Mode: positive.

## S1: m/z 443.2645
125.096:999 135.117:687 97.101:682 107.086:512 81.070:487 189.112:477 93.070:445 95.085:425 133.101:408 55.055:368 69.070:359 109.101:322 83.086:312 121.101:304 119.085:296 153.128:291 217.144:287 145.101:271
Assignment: The ion is C23H39O8+. Estimated probability 0.99. tR 309 s.
Assigned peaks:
217.144 C11H21O4+
189.112 C9H17O4+
153.128 C10H17O+
145.101 C11H13+
135.117 C10H15+
133.101 C10H13+
121.101 C9H13+
119.085 C9H11+
109.101 C8H13+
107.086 C8H11+
97.101 C7H13+
95.085 C7H11+
93.070 C7H9+
83.086 C6H11+
81.070 C6H9+
69.070 C5H9+
55.055 C4H7+

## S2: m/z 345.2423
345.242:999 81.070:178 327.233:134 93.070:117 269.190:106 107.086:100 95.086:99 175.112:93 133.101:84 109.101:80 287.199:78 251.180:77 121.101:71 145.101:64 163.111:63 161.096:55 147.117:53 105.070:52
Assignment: The ion is C22H33O3+. Class: Steroids and steroid derivatives. Estimated probability 1.00. tR 314 s.
Possible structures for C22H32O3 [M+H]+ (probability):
CC(C=O)C1CCC2C3C(=O)C=C4CC(O)CCC4(C)C3CCC12C (in silico): 0.08
CC(C=O)C1CCC2C3=CC=C4CC(O)(O)CCC4(C)C3CCC21C: 0.03
CC(C=O)C1CCC2C3=CC=C4CCCC(O)(O)C4(C)C3CCC21C: 0.03
something else: 0.86
Assigned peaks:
345.242 precursor
327.233 C22H31O2+ (H2O lost)
269.190 C19H25O+ (C3H8O2 lost)
251.180 C19H23+ (C3H10O3 lost)
175.112 C12H15O+
163.111 C11H15O+
161.096 C11H13O+
147.117 C11H15+
145.101 C11H13+
133.101 C10H13+
121.101 C9H13+
109.101 C8H13+
107.086 C8H11+
105.070 C8H9+
95.086 C7H11+
93.070 C7H9+
81.070 C6H9+

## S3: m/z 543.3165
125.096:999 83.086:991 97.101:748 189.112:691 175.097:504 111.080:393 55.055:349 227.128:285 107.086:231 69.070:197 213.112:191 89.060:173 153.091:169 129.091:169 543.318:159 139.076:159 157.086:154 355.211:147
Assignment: Best ion formula, uncertain: C28H47O10+. This ion alone may not settle the call. Estimated probability 0.83. tR 316 s.
Assigned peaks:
543.318 precursor
355.211 C19H31O6+
227.128 C12H19O4+
213.112 C11H17O4+
189.112 C9H17O4+
175.097 C8H15O4+
157.086 C8H13O3+
153.091 C9H13O2+
139.076 C8H11O2+
129.091 C7H13O2+
111.080 C7H11O+
107.086 C8H11+
97.101 C7H13+
89.060 C4H9O2+
83.086 C6H11+
69.070 C5H9+
55.055 C4H7+

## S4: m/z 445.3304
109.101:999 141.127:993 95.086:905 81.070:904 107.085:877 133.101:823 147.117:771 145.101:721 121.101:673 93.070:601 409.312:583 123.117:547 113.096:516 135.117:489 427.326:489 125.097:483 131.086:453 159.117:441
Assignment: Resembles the [M+H-H2O]+ spectrum of cholestan-6-oxo-3,5-diol (LMST01010126) (CC(C)CCCC(C)C1CCC2C3CC(=O)C4(O)CC(O)CCC4(C)C3CCC12C, m/z 401.3414); the precursor differs by +CO2. That gives C28H45O4+. The scaffold is a hypothesis. tR 318 s.
Assigned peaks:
409.312 C28H41O2+ (2 H2O lost)
159.117 C12H15+
147.117 C11H15+
145.101 C11H13+
135.117 C10H15+
133.101 C10H13+
131.086 C10H11+
123.117 C9H15+
121.101 C9H13+
109.101 C8H13+
107.085 C8H11+
95.086 C7H11+
93.070 C7H9+
81.070 C6H9+

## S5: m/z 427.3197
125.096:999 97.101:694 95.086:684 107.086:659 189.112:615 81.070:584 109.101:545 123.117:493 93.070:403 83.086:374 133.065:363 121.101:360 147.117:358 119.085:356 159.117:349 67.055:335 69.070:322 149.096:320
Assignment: The ion is C28H43O3+. Estimated probability 0.96. tR 318 s.
Assigned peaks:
159.117 C12H15+
149.096 C10H13O+
147.117 C11H15+
133.065 C9H9O+
123.117 C9H15+
121.101 C9H13+
119.085 C9H11+
109.101 C8H13+
107.086 C8H11+
97.101 C7H13+
95.086 C7H11+
93.070 C7H9+
83.086 C6H11+
81.070 C6H9+
69.070 C5H9+
67.055 C5H7+

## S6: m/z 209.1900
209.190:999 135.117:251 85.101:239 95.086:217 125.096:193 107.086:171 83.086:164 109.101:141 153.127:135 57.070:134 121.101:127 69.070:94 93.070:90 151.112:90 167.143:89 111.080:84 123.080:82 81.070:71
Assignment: The ion is C14H25O+. Estimated probability 1.00. tR 320 s.
Assigned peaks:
209.190 precursor
167.143 C11H19O+ (C3H6 lost)
153.127 C10H17O+ (C4H8 lost)
151.112 C10H15O+ (C4H10 lost)
135.117 C10H15+ (C4H10O lost)
121.101 C9H13+ (C5H12O lost)
111.080 C7H11O+ (C7H14 lost)
109.101 C8H13+
107.086 C8H11+
95.086 C7H11+
93.070 C7H9+
85.101 C6H13+
83.086 C6H11+
81.070 C6H9+
69.070 C5H9+
57.070 C4H9+

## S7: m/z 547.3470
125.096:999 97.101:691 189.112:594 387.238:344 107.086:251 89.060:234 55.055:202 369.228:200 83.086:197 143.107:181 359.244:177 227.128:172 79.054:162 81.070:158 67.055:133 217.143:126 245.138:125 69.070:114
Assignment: Likely formula C28H50O10 ([M+H]+, ion C28H51O10+). Estimated probability 0.82. tR 321 s.
Assigned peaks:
387.238 C20H35O7+
369.228 C20H33O6+
359.244 C19H35O6+
245.138 C12H21O5+
227.128 C12H19O4+
217.143 C11H21O4+
189.112 C9H17O4+
143.107 C8H15O2+
107.086 C8H11+
97.101 C7H13+
89.060 C4H9O2+
83.086 C6H11+
81.070 C6H9+
79.054 C6H7+
69.070 C5H9+
67.055 C5H7+
55.055 C4H7+

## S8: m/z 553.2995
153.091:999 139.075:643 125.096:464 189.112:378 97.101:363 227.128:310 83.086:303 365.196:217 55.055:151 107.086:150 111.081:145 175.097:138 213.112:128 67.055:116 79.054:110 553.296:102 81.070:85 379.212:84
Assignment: Best ion formula, uncertain: C29H45O10+. This ion alone may not settle the call. Estimated probability 0.74. tR 323 s.
Assigned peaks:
553.296 precursor
379.212 C21H31O6+
365.196 C20H29O6+
227.128 C12H19O4+
213.112 C11H17O4+
189.112 C9H17O4+
175.097 C8H15O4+
153.091 C9H13O2+
139.075 C8H11O2+
111.081 C7H11O+
107.086 C8H11+
97.101 C7H13+
83.086 C6H11+
81.070 C6H9+
79.054 C6H7+
67.055 C5H7+
55.055 C4H7+

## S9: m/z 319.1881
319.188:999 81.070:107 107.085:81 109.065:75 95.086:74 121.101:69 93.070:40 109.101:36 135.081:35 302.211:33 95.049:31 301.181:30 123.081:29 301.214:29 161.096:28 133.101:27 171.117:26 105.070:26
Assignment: The ion is C17H28NaO4+. This ion alone may not settle the call. Estimated probability 0.93. tR 325 s.
Assigned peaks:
319.188 precursor
171.117 C13H15+
161.096 C11H13O+
135.081 C9H11O+
133.101 C10H13+
121.101 C9H13+
109.101 C8H13+
109.065 C7H9O+
107.085 C8H11+
105.070 C8H9+
95.086 C7H11+
95.049 C6H7O+
93.070 C7H9+
81.070 C6H9+

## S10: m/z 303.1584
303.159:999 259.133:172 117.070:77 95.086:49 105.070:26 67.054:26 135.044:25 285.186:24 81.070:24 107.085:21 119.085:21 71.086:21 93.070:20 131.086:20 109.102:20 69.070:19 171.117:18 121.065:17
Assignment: Best ion formula, uncertain: C18H23O4+. Estimated probability 0.77. tR 334 s.
Assigned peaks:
303.159 precursor
259.133 C16H19O3+ (C2H4O lost)
171.117 C13H15+
135.044 C8H7O2+
131.086 C10H11+
121.065 C8H9O+
119.085 C9H11+
117.070 C9H9+
109.102 C8H13+
107.085 C8H11+
105.070 C8H9+
95.086 C7H11+
93.070 C7H9+
81.070 C6H9+
71.086 C5H11+
69.070 C5H9+
67.054 C5H7+

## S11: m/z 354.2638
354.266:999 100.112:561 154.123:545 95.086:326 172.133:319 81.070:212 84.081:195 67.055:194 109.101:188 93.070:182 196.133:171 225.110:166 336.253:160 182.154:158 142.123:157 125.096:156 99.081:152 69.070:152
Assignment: Not annotated. tR 337 s.

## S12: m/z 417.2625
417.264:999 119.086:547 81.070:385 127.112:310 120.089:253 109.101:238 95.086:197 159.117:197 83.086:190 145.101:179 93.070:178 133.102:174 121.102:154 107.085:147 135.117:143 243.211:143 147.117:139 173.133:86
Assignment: The ion is C25H37O5+. Estimated probability 1.00. tR 339 s.
Possible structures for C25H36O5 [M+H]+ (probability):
Pregnenolone succinate, CC(=O)C1CCC2C3CC=C4CC(OC(=O)CCC(=O)O)CCC4(C)C3CCC12C: 0.40
3alpha-Angeloyloxypterokaurene L3, C=C1CC23CCC4C(C)(C(=O)O)C(OC(=O)C(C)=CC)CCC4(C)C2(O)CCC1C3: 0.10
something else: 0.50
Assigned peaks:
417.264 precursor
243.211 C18H27+
173.133 C13H17+
159.117 C12H15+
147.117 C11H15+
145.101 C11H13+
135.117 C10H15+
133.102 C10H13+
127.112 C8H15O+
121.102 C9H13+
119.086 C9H11+
109.101 C8H13+
107.085 C8H11+
95.086 C7H11+
93.070 C7H9+
83.086 C6H11+
81.070 C6H9+

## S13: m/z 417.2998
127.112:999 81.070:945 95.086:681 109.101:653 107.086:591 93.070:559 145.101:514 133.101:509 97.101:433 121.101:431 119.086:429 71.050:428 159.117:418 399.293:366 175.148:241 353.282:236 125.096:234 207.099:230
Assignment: C26H41O4+ fits the precursor and fragments; [M+H]+ of C26H40O4. Structure not assigned. tR 341 s.
Assigned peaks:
175.148 C13H19+
159.117 C12H15+
145.101 C11H13+
133.101 C10H13+
127.112 C8H15O+
121.101 C9H13+
119.086 C9H11+
109.101 C8H13+
107.086 C8H11+
97.101 C7H13+
95.086 C7H11+
93.070 C7H9+
81.070 C6H9+
71.050 C4H7O+

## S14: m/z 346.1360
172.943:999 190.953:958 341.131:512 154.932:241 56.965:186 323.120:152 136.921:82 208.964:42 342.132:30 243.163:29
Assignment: No confident match or formula. tR 344 s.

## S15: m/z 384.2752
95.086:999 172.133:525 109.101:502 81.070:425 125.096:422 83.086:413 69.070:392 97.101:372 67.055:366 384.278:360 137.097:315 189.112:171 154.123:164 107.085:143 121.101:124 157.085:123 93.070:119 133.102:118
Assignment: Best ion formula, uncertain: C21H38NO5+. Estimated probability 0.80. tR 346 s.
Assigned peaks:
384.278 precursor
189.112 C9H17O4+
172.133 C9H18NO2+
157.085 C8H13O3+
154.123 C9H16NO+
137.097 C9H13O+
133.102 C10H13+
121.101 C9H13+
109.101 C8H13+
107.085 C8H11+
97.101 C7H13+
95.086 C7H11+
93.070 C7H9+
83.086 C6H11+
81.070 C6H9+
69.070 C5H9+
67.055 C5H7+

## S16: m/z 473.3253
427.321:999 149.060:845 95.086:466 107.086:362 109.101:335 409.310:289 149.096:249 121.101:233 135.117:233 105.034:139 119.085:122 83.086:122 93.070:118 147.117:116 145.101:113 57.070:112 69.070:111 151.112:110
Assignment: The ion is C29H45O5+. Estimated probability 0.99. tR 346 s.
Assigned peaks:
427.321 C28H43O3+ (CH2O2 lost)
409.310 C28H41O2+ (CH2O2 + H2O lost)
151.112 C10H15O+
149.096 C10H13O+
149.060 C9H9O2+
147.117 C11H15+
145.101 C11H13+
135.117 C10H15+
121.101 C9H13+
119.085 C9H11+
109.101 C8H13+
107.086 C8H11+
105.034 C7H5O+
95.086 C7H11+
93.070 C7H9+
83.086 C6H11+
69.070 C5H9+
57.070 C4H9+

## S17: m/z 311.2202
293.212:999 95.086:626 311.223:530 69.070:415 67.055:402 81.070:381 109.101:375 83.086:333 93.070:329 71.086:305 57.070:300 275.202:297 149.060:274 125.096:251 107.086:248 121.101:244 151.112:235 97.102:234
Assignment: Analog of FA 18:2;O; mass difference +13.9793, +O -H2. So [M+H]+ of C18H30O4. The link is tentative. tR 357 s.
Assigned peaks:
311.223 precursor
293.212 C18H29O3+ (H2O lost)
275.202 C18H27O2+ (2 H2O lost)
151.112 C10H15O+
149.060 C9H9O2+
121.101 C9H13+
109.101 C8H13+
107.086 C8H11+
97.102 C7H13+
95.086 C7H11+
93.070 C7H9+
83.086 C6H11+
81.070 C6H9+
71.086 C5H11+
69.070 C5H9+
67.055 C5H7+
57.070 C4H9+

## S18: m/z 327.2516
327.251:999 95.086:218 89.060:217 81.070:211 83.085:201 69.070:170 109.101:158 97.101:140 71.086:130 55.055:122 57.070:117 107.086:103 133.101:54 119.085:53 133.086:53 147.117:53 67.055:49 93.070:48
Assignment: Tentative: Avocadyne Acetate (C19H34O4, [M+H]+), C#CCCCCCCCCCCCC(O)CC(O)COC(C)=O, or a close isomer. Chain, branch and double-bond positions are not determined. Belongs to Fatty Acyls. tR 358 s.
Assigned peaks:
327.251 precursor
147.117 C11H15+
133.101 C10H13+
119.085 C9H11+
109.101 C8H13+
107.086 C8H11+
97.101 C7H13+
95.086 C7H11+
93.070 C7H9+
83.085 C6H11+
81.070 C6H9+
69.070 C5H9+
67.055 C5H7+
57.070 C4H9+
55.055 C4H7+

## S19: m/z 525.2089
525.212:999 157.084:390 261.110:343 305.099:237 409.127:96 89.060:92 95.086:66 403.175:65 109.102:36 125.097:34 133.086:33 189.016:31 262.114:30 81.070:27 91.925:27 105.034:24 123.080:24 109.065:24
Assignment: Likely formula C27H34O9 ([M+Na]+, ion C27H34NaO9+). Class: Benzene and substituted derivatives. Estimated probability 0.96. tR 361 s.
Assigned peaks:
525.212 precursor
409.127 C21H22NaO7+
403.175 C22H27O7+
305.099 C14H18NaO6+
261.110 C13H18NaO4+
189.016 C8H6NaO4+
157.084 C6H14NaO3+
133.086 C6H13O3+
109.102 C8H13+
109.065 C7H9O+
105.034 C7H5O+
95.086 C7H11+
89.060 C4H9O2+
81.070 C6H9+

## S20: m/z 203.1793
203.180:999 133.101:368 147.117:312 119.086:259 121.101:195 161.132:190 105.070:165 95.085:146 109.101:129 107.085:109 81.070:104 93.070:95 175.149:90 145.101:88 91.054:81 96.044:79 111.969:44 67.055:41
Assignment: The ion is C15H23+. Estimated probability 1.00. tR 362 s.
Assigned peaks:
203.180 precursor
175.149 C13H19+ (C2H4 lost)
161.132 C12H17+ (C3H6 lost)
147.117 C11H15+ (C4H8 lost)
145.101 C11H13+ (C4H10 lost)
133.101 C10H13+ (C5H10 lost)
121.101 C9H13+ (C6H10 lost)
119.086 C9H11+ (C6H12 lost)
109.101 C8H13+ (C7H10 lost)
107.085 C8H11+ (C7H12 lost)
105.070 C8H9+ (C7H14 lost)
95.085 C7H11+
93.070 C7H9+
91.054 C7H7+
81.070 C6H9+
67.055 C5H7+

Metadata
MS platform: Q Exactive
This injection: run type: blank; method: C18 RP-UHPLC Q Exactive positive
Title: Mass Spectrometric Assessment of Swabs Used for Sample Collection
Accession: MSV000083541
